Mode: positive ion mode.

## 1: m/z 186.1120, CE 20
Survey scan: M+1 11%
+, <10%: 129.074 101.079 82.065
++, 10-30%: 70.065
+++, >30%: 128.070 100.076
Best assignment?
C9H16NO3+; most likely C9H15NO3 as [M+H]+. No structure assigned. Class: Carboxylic acids and derivatives. RT 6.8 min.
Candidates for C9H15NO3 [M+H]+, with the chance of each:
- CC(=O)CCN1CCCC1C(=O)O (in silico), p=18%
- not listed, p=82%
Assigned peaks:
- 128.070 = C6H10NO2+ (loss of C3H6O)
- 100.076 = C5H10NO+ (loss of C4H6O2)
- 70.065 = C4H8N+

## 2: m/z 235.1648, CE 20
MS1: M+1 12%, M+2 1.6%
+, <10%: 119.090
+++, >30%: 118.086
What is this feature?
The ion is C10H23N2O4+. Class: Carboxylic acids and derivatives. RT 8.1 min.
Assigned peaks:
- 118.086 = C5H12NO2+

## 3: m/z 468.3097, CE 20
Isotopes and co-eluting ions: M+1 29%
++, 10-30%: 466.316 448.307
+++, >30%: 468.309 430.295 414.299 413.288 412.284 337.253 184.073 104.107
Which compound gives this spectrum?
Level 3: LPC 14:0 | C22H46NO7P | [M+H]+. RT 5.8 min.
Assigned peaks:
- 468.309 = C22H47NO7P+ (precursor)
- 430.295 = C19H45NO7P+ (loss of C3H2)
- 414.299 = C19H45NO6P+ (loss of C3H2O)
- 412.284 = C19H43NO6P+ (loss of C3H4O)
- 184.073 = C5H15NO4P+
- 104.107 = C5H14NO+

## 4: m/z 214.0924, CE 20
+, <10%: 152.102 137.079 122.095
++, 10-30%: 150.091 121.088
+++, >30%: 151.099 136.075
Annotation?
C10H16NO2S+; most likely C10H15NO2S as [M+H]+. No structure assigned. Class: Pyridines and derivatives. RT 5.8 min.
Candidates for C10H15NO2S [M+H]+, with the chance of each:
- 4-methoxy-3,5-dimethyl-2-(methylsulfinylmethyl)pyridine, COc1c(C)cnc(CS(C)=O)c1C, p=45%
- not listed, p=55%
Assigned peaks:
- 150.091 = C9H12NO+ (loss of CH4OS)
- 136.075 = C8H10NO+ (loss of C2H6OS)
- 122.095 = C8H12N+ (loss of C2H4O2S)

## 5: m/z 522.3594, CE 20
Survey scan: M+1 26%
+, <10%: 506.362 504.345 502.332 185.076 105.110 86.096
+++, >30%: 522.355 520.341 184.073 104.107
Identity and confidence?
C26H52NO7P, [M+H]+: LPC 18:1 or an isomer (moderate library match). Class: lysophosphatidylcholine. RT 7.4 min.
Assigned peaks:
- 522.355 = C26H53NO7P+ (precursor)
- 504.345 = C26H51NO6P+ (loss of H2O)
- 184.073 = C5H15NO4P+
- 104.107 = C5H14NO+
- 86.096 = C5H12N+

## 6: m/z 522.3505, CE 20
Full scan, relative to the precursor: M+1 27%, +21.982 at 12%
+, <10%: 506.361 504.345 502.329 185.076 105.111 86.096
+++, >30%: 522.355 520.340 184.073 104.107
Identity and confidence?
Tentative: LPC 18:1 (C26H52NO7P, [M+H]+). Belongs to lysophosphatidylcholine. RT 6.0 min.
Assigned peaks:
- 522.355 = C26H53NO7P+ (precursor)
- 504.345 = C26H51NO6P+ (loss of H2O)
- 184.073 = C5H15NO4P+
- 104.107 = C5H14NO+
- 86.096 = C5H12N+

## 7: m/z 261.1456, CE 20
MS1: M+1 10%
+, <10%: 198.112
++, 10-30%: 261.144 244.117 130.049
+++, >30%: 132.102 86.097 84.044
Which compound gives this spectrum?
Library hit: gamma-Glutamylleucine; C11H20N2O5; [M+H]+; CC(C)CC(NC(=O)CCC(N)C(=O)O)C(=O)O. A positional isomer or stereoisomer could give the same spectrum. Compound class: Carboxylic acids and derivatives. RT 8.6 min.
Assigned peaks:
- 261.144 = C11H21N2O5+ (precursor)
- 244.117 = C11H18NO5+ (loss of NH3)
- 198.112 = C10H16NO3+ (loss of CH5NO2)
- 132.102 = C6H14NO2+
- 130.049 = C5H8NO3+
- 86.097 = C5H12N+
- 84.044 = C4H6NO+

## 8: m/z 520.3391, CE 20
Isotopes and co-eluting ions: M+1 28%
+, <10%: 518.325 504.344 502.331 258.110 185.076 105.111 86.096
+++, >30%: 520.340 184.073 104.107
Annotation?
lysophosphatidylcholine; LPC 18:2; C26H50NO7P; [M+H]+. RT 5.8 min.
Assigned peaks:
- 520.340 = C26H51NO7P+ (precursor)
- 184.073 = C5H15NO4P+
- 104.107 = C5H14NO+

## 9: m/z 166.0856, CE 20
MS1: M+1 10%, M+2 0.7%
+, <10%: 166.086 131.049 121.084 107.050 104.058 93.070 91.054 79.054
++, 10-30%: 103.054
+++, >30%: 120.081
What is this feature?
Phenylalanine, C9H11NO2, [M+H]+, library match (level 2). SMILES NC(Cc1ccccc1)C(=O)O. Class: Carboxylic acids and derivatives. RT 8.8 min.
Assigned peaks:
- 166.086 = C9H12NO2+ (precursor)
- 131.049 = C9H7O+ (loss of H2O + NH3)
- 120.081 = C8H10N+ (loss of CH2O2)
- 107.050 = C7H7O+ (loss of C2H5NO)
- 103.054 = C8H7+ (loss of CH5NO2)
- 93.070 = C7H9+ (loss of C2H3NO2)
- 91.054 = C7H7+ (loss of C2H5NO2)
- 79.054 = C6H7+ (loss of C3H5NO2)

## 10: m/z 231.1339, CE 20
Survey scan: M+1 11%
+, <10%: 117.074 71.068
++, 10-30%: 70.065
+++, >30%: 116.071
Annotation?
The ion is C10H19N2O4+. Class: Carboxylic acids and derivatives. RT 9.0 min.
Assigned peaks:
- 116.071 = C5H10NO2+
- 70.065 = C4H8N+

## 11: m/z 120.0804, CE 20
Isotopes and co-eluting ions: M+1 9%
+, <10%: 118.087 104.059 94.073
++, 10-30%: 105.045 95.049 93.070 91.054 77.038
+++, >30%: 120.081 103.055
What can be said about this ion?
The ion is C8H10N+. Possibly formed in the source. RT 8.8 min.
Assigned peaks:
- 120.081 = C8H10N+ (precursor)
- 103.055 = C8H7+ (loss of NH3)
- 93.070 = C7H9+ (loss of HCN)
- 91.054 = C7H7+ (loss of CH3N)
- 77.038 = C6H5+ (loss of C2H5N)

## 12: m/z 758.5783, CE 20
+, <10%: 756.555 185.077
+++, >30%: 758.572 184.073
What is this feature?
[M+H]+ of PC 34:2, C42H80NO8P. RT 7.7 min.
Assigned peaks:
- 758.572 = C42H81NO8P+ (precursor)
- 184.073 = C5H15NO4P+

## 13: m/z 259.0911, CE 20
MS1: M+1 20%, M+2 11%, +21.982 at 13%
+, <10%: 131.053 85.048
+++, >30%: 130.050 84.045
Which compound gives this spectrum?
The ion is C10H15N2O6+. Class: Carboxylic acids and derivatives. RT 7.7 min.
Assigned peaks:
- 130.050 = C5H8NO3+
- 84.045 = C4H6NO+

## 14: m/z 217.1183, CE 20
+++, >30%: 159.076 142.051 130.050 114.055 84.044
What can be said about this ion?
C9H17N2O4+; most likely C9H16N2O4 as [M+H]+. No structure assigned. Class: Carboxylic acids and derivatives. RT 8.3 min.
Candidates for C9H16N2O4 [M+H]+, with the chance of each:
- CC(=O)CCNC(CCC(N)=O)C(=O)O (in silico), p=14%
- not listed, p=86%
Assigned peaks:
- 159.076 = C6H11N2O3+ (loss of C3H6O)
- 142.051 = C6H8NO3+ (loss of C3H9NO)
- 130.050 = C5H8NO3+ (loss of C4H9NO)
- 114.055 = C5H8NO2+
- 84.044 = C4H6NO+

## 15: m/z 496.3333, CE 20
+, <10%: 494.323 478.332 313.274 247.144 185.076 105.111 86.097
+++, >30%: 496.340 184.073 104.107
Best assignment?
The ion is C24H51NO7P+. Class: Glycerophospholipids. RT 7.2 min.
Assigned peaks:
- 496.340 = C24H51NO7P+ (precursor)
- 478.332 = C24H49NO6P+ (loss of H2O)
- 184.073 = C5H15NO4P+
- 104.107 = C5H14NO+
- 86.097 = C5H12N+

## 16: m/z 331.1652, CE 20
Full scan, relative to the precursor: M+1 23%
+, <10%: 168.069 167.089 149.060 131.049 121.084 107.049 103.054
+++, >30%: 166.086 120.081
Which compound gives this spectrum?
The ion is C18H23N2O4+. Class: Carboxylic acids and derivatives. RT 8.9 min.
Assigned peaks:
- 166.086 = C9H12NO2+
- 120.081 = C8H10N+

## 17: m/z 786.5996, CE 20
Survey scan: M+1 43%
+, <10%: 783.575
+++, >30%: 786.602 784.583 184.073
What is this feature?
The ion is C44H85NO8P+. Class: Glycerophospholipids. RT 7.9 min.
Assigned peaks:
- 786.602 = C44H85NO8P+ (precursor)
- 184.073 = C5H15NO4P+

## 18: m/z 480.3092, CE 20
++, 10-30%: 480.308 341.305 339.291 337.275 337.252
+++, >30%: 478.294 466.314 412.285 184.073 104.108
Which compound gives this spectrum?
The ion is best explained as C23H47NO7P+. RT 6.4 min.
Assigned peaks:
- 480.308 = C23H47NO7P+ (precursor)
- 412.285 = C19H43NO6P+ (loss of C4H4O)
- 341.305 = C21H41O3+
- 339.291 = C21H39O3+
- 337.275 = C21H37O3+
- 337.252 = C17H38O4P+
- 184.073 = C5H15NO4P+
- 104.108 = C5H14NO+

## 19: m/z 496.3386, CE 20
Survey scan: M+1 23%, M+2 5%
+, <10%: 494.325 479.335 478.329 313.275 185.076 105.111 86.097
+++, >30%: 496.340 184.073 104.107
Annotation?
Fragments are those of a lysophosphatidylcholine. Mass fits LPC 16:0, C24H50NO7P, as [M+H]+. RT 7.4 min.
Assigned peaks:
- 496.340 = C24H51NO7P+ (precursor)
- 478.329 = C24H49NO6P+ (loss of H2O)
- 184.073 = C5H15NO4P+
- 104.107 = C5H14NO+
- 86.097 = C5H12N+

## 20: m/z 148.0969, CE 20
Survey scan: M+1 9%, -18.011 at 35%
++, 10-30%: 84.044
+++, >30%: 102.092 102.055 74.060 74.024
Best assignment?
The ion is C6H14NO3+. Class: Carboxylic acids and derivatives. RT 8.7 min.
Assigned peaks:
- 102.092 = C5H12NO+ (loss of CH2O2)
- 102.055 = C4H8NO2+ (loss of C2H6O)
- 84.044 = C4H6NO+ (loss of C2H8O2)
- 74.060 = C3H8NO+ (loss of C3H6O2)
- 74.024 = C2H4NO2+ (loss of C4H10O)

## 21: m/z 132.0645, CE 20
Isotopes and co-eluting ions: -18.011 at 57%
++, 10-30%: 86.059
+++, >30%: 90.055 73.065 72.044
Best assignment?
C5H10NO3+; most likely C5H9NO3 as [M+H]+. No structure assigned. Class: Carboxylic acids and derivatives. RT 6.1 min.
Candidates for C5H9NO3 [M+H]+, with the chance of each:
- N-Acetyl-beta-alanine, CC(=O)NCCC(=O)O, p=8%
- N-acetylalanine, CC(=O)NC(C)C(=O)O, p=4%
- not listed, p=88%
Assigned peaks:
- 90.055 = C3H8NO2+ (loss of C2H2O)
- 86.059 = C4H8NO+ (loss of CH2O2)
- 73.065 = C4H9O+ (loss of CHNO2)
- 72.044 = C3H6NO+ (loss of C2H4O2)

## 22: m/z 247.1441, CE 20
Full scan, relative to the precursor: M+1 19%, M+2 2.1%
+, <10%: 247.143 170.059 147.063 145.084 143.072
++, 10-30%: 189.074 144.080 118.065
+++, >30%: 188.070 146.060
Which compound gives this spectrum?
The ion is C14H19N2O2+. Class: Carboxylic acids and derivatives. RT 7.4 min.
Assigned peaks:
- 247.143 = C14H19N2O2+ (precursor)
- 188.070 = C11H10NO2+ (loss of C3H9N)
- 170.059 = C11H8NO+ (loss of C3H11NO)
- 146.060 = C9H8NO+
- 144.080 = C10H10N+
- 118.065 = C8H8N+

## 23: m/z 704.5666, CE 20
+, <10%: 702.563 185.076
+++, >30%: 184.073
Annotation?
C39H79NO7P+; most likely C39H78NO7P as [M+H]+. No structure assigned. Class: Glycerophospholipids. RT 8.8 min.
Assigned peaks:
- 184.073 = C5H15NO4P+

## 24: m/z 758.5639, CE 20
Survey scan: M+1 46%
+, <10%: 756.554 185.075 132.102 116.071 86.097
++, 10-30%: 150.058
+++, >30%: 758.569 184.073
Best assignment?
PC 34:2, C42H80NO8P, [M+H]+; phosphatidylcholine by its class-specific fragments. RT 9.2 min.
Assigned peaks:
- 758.569 = C42H81NO8P+ (precursor)
- 184.073 = C5H15NO4P+

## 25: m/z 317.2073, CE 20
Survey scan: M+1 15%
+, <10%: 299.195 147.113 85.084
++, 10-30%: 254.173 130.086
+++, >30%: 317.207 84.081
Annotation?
C15H29N2O5+; most likely C15H28N2O5 as [M+H]+. No structure assigned. Class: Carboxylic acids and derivatives. RT 8.3 min.
Candidates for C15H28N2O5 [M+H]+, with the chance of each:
- 9-[[(5S)-5-amino-5-carboxypentyl]amino]-9-oxononanoic acid, NC(CCCCNC(=O)CCCCCCCC(=O)O)C(=O)O, p=34%
- 9-[[(1S)-5-amino-1-carboxypentyl]amino]-9-oxononanoic acid, NCCCCC(NC(=O)CCCCCCCC(=O)O)C(=O)O (in silico), p=13%
- not listed, p=53%
Assigned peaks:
- 317.207 = C15H29N2O5+ (precursor)
- 299.195 = C15H27N2O4+ (loss of H2O)
- 254.173 = C14H24NO3+ (loss of CH5NO2)
- 147.113 = C6H15N2O2+
- 130.086 = C6H12NO2+
- 84.081 = C5H10N+

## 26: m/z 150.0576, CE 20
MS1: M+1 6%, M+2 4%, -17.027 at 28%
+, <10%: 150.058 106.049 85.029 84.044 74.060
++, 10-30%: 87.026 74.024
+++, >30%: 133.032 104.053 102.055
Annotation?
Level 3: C5H11NO2S | [M+H]+ | Methionine or isomer | CSCCC(N)C(=O)O. Class: Organic acids and derivatives / Carboxylic acids and derivatives. RT 9.2 min.
Assigned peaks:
- 150.058 = C5H12NO2S+ (precursor)
- 133.032 = C5H9O2S+ (loss of NH3)
- 104.053 = C4H10NS+ (loss of CH2O2)
- 102.055 = C4H8NO2+ (loss of CH4S)
- 87.026 = C4H7S+ (loss of CH5NO2)
- 85.029 = C4H5O2+ (loss of CH7NS)
- 84.044 = C4H6NO+ (loss of CH6OS)
- 74.060 = C3H8NO+ (loss of C2H4OS)
- 74.024 = C2H4NO2+ (loss of C3H8S)

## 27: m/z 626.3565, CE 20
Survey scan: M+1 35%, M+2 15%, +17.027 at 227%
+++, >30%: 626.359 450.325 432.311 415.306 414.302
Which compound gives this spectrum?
C32H52NO11+; most likely C32H51NO11 as [M+H]+. No structure assigned. Class: Steroids and steroid derivatives. RT 6.7 min.
Candidates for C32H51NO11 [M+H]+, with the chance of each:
- CC(CCC(=O)NCC(=O)O)C1CCC2C3CCC4CC(OC5OC(C(=O)O)C(O)C(O)C5O)CCC4(C)C3CC(O)C12C (in silico), p=17%
- Glycochenodeoxycholic acid 3-glucuronide, CC(CCC(=O)NCC(=O)O)C1CCC2C3C(O)CC4CC(OC5OC(C(=O)O)C(O)C(O)C5O)CCC4(C)C3CCC12C, p=15%
- not listed, p=68%
Assigned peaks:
- 626.359 = C32H52NO11+ (precursor)
- 450.325 = C26H44NO5+
- 432.311 = C26H42NO4+
- 414.302 = C26H40NO3+

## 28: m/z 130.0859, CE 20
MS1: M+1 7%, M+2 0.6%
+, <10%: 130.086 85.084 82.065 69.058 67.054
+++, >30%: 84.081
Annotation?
C6H12NO2+; most likely C6H11NO2 as [M+H]+. No structure assigned. Class: Carboxylic acids and derivatives. RT 8.3 min.
Assigned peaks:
- 130.086 = C6H12NO2+ (precursor)
- 84.081 = C5H10N+ (loss of CH2O2)

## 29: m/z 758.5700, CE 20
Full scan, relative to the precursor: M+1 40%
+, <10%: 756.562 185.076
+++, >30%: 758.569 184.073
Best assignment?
[M+H]+ of PC 34:2, C42H80NO8P. RT 6.6 min.
Assigned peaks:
- 184.073 = C5H15NO4P+

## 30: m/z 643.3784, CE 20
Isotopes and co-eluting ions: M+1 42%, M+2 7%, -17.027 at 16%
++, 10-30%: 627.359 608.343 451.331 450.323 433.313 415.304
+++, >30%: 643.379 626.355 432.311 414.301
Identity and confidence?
C32H55N2O11+; most likely C32H51NO11 as [M+NH4]+. No structure assigned. Class: Steroids and steroid derivatives. RT 6.7 min.
Candidates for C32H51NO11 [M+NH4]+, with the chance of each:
- Glycochenodeoxycholic acid 3-glucuronide, CC(CCC(=O)NCC(=O)O)C1CCC2C3C(O)CC4CC(OC5OC(C(=O)O)C(O)C(O)C5O)CCC4(C)C3CCC12C, p=50%
- CC(CCC(=O)NCC(=O)O)C1CCC2C3CCC4CC(OC5OC(C(=O)O)C(O)C(O)C5O)CCC4(C)C3CC(O)C12C (in silico), p=3%
- not listed, p=47%
Assigned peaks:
- 643.379 = C32H55N2O11+ (precursor)
- 626.355 = C32H52NO11+ (loss of NH3)
- 608.343 = C32H50NO10+ (loss of H2O + NH3)
- 450.323 = C26H44NO5+
- 432.311 = C26H42NO4+
- 414.301 = C26H40NO3+

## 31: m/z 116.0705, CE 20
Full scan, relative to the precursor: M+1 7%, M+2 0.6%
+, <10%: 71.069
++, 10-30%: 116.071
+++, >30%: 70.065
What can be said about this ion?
The ion is C5H10NO2+. Class: Carboxylic acids and derivatives. Possibly formed in the source. RT 9.0 min.
Assigned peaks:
- 116.071 = C5H10NO2+ (precursor)
- 70.065 = C4H8N+ (loss of CH2O2)

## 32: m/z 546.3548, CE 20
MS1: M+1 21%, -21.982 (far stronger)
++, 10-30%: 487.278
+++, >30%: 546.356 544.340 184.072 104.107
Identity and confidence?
The ion is C26H54NNaO7P+. Class: Glycerophospholipids. Another ion of the same compound would help confirm this. RT 7.5 min.
Assigned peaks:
- 546.356 = C26H54NNaO7P+ (precursor)
- 487.278 = C23H45NaO7P+ (loss of C3H9N)
- 104.107 = C5H14NO+

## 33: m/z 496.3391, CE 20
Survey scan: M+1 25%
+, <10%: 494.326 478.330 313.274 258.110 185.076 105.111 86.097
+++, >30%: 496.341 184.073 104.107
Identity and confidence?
lysophosphatidylcholine; LPC 16:0; C24H50NO7P; [M+H]+. RT 5.8 min.
Assigned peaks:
- 496.341 = C24H51NO7P+ (precursor)
- 478.330 = C24H49NO6P+ (loss of H2O)
- 184.073 = C5H15NO4P+
- 104.107 = C5H14NO+

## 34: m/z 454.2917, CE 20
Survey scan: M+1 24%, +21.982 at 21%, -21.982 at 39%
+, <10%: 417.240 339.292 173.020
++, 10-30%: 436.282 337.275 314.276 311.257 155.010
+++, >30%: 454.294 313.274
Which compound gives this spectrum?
Fragments are those of a lysophosphatidylethanolamine. Mass fits LPE 16:0, C21H44NO7P, as [M+H]+. RT 5.7 min.
Assigned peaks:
- 454.294 = C21H45NO7P+ (precursor)
- 436.282 = C21H43NO6P+ (loss of H2O)
- 313.274 = C19H37O3+
- 311.257 = C19H35O3+
- 173.020 = C3H10O6P+
- 155.010 = C3H8O5P+

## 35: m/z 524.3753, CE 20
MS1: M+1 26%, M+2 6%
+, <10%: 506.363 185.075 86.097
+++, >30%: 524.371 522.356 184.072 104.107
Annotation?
[M+H]+ of LPC 18:0, C26H54NO7P; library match, given at the level the spectrum supports. (lysophosphatidylcholine). RT 8.3 min.
Assigned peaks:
- 524.371 = C26H55NO7P+ (precursor)
- 506.363 = C26H53NO6P+ (loss of H2O)
- 184.072 = C5H15NO4P+
- 104.107 = C5H14NO+
- 86.097 = C5H12N+

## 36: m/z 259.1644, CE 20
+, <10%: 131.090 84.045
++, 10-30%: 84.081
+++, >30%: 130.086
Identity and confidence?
The ion is C12H23N2O4+. Class: Carboxylic acids and derivatives. RT 8.3 min.
Assigned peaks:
- 130.086 = C6H12NO2+
- 84.081 = C5H10N+

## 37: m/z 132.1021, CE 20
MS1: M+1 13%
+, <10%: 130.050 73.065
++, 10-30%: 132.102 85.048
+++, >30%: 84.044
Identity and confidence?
The ion is C6H14NO2+. RT 7.8 min.
Candidates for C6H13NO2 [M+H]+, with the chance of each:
- Leucine, CC(C)CC(N)C(=O)O, p=13%
- Aminocaproic acid, NCCCCCC(=O)O, p=6%
- Isoleucine, CCC(C)C(N)C(=O)O, p=5%
- not listed, p=76%
Assigned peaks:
- 132.102 = C6H14NO2+ (precursor)
- 84.044 = C4H6NO+ (loss of C2H8O)
- 73.065 = C4H9O+ (loss of C2H5NO)

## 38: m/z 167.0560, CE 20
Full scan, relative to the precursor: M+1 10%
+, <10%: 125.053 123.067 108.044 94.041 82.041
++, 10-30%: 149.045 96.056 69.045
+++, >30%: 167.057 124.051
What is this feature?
The ion is C6H7N4O2+. RT 5.9 min.
Assigned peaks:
- 167.057 = C6H7N4O2+ (precursor)
- 149.045 = C6H5N4O+ (loss of H2O)
- 124.051 = C5H6N3O+ (loss of HNCO)
- 123.067 = C5H7N4+ (loss of CO2)
- 96.056 = C4H6N3+ (loss of C2HNO2)
- 94.041 = C4H4N3+ (loss of C2H3NO2)
- 82.041 = C3H4N3+ (loss of C3H3NO2)
- 69.045 = C3H5N2+ (loss of C3H2N2O2)

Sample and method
Sample origin: Homo sapiens
Mass spectrometer: Bruker Impact II QqTOF
This injection: method: HILIC; SeQuant ZIC-pHILIC Column; Bruker Impact II QqTOF; clinical group: compensated NAFLD-related cirrhosis; material: serum; chromatography: HILIC; SeQuant ZIC-pHILIC Column
Project: Cirrhosis-related metabolomics study
